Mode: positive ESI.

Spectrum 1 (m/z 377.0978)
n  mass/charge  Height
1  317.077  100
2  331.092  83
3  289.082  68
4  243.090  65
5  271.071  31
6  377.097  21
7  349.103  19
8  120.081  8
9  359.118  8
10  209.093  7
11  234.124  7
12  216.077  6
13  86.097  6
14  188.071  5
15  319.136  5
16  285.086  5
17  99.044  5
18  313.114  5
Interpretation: C17H17N2O8+ fits the precursor and fragments; [M+H]+ of C17H16N2O8. Structure not assigned. RT 213 s.
Assigned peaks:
- 377.097 C17H17N2O8+ precursor
- 349.103 C16H17N2O7+ (loss of CO)
- 331.092 C16H15N2O6+ (loss of CH2O2)
- 317.077 C15H13N2O6+ (loss of C2H4O2)
- 289.082 C14H13N2O5+ (loss of C3H4O3)
- 271.071 C14H11N2O4+ (loss of C3H6O4)
- 243.090 C14H13NO3+•
- 209.093 C10H13N2O3+ (loss of C7H4O5)
- 188.071 C11H10NO2+ (loss of C6H7NO6)
- 120.081 C8H10N+
- 99.044 C5H7O2+

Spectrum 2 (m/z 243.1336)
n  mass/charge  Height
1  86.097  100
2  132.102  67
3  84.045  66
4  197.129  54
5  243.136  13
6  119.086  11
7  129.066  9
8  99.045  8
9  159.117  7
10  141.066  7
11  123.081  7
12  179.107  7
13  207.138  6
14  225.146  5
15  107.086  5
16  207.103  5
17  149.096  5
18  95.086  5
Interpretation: Composition C11H19N2O4+; not identified further. RT 218 s.
Assigned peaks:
- 243.136 C11H19N2O4+ precursor
- 197.129 C10H17N2O2+ (loss of CH2O2)
- 149.096 C10H13O+ (loss of CH6N2O3)
- 141.066 C6H9N2O2+ (loss of C5H10O2)
- 132.102 C6H14NO2+ (loss of C5H5NO2)
- 129.066 C5H9N2O2+ (loss of C6H10O2)
- 119.086 C9H11+ (loss of C2H8N2O4)
- 107.086 C8H11+ (loss of C3H8N2O4)
- 99.045 C5H7O2+ (loss of C6H12N2O2)
- 95.086 C7H11+ (loss of C4H8N2O4)
- 86.097 C5H12N+ (loss of C6H7NO4)
- 84.045 C4H6NO+ (loss of C7H13NO3)

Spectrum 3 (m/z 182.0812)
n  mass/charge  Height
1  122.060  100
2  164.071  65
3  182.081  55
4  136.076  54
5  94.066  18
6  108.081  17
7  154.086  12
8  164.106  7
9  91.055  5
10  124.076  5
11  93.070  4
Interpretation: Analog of 4-Amino-L-Phenylalanine (Nc1ccc(CC(N)C(=O)O)cc1); mass difference +0.9840, +O -HN. (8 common, 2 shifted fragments) Formula C9H11NO3, [M+H]+. The scaffold is a hypothesis. RT 224 s.
Assigned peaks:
- 182.081 C9H12NO3+ precursor
- 164.071 C9H10NO2+ (loss of H2O)
- 136.076 C8H10NO+ (loss of CH2O2)
- 122.060 C7H8NO+ (loss of C2H4O2)
- 108.081 C7H10N+ (loss of C2H2O3)
- 94.066 C6H8N+ (loss of C3H4O3)
- 91.055 C7H7+ (loss of C2H5NO3)

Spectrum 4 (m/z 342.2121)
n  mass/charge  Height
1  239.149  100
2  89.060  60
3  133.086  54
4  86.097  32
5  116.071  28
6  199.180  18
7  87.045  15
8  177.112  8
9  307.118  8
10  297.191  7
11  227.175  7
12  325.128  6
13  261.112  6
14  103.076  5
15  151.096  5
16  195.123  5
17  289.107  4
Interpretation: Composition C14H32NO8+; not identified further. RT 218 s.
Assigned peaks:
- 297.191 C13H29O7+ (loss of CH3NO)
- 239.149 C10H23O6+ (loss of C4H9NO2)
- 195.123 C8H19O5+ (loss of C6H13NO3)
- 177.112 C8H17O4+ (loss of C6H15NO4)
- 151.096 C6H15O4+ (loss of C8H17NO4)
- 103.076 C5H11O2+
- 89.060 C4H9O2+
- 87.045 C4H7O2+

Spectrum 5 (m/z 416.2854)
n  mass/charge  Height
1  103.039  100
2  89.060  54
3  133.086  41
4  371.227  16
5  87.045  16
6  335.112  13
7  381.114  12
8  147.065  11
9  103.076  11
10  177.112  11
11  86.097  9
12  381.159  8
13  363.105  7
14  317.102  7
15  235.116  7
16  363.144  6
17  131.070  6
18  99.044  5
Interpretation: Likely formula C18H38O9 ([M+NH4]+, ion C18H42NO9+). Likely class: Organooxygen compounds. RT 221 s.
Assigned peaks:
- 371.227 C16H35O9+ (loss of C2H7N)
- 177.112 C8H17O4+
- 147.065 C6H11O4+
- 131.070 C6H11O3+
- 103.076 C5H11O2+
- 103.039 C4H7O3+
- 99.044 C5H7O2+
- 89.060 C4H9O2+
- 87.045 C4H7O2+

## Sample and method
Source given for the study: environmental samples
Mass spectrometer: Q Exactive
Sample: material: seawater dissolved organic matter; method: IODA acquisition, positive mode
Data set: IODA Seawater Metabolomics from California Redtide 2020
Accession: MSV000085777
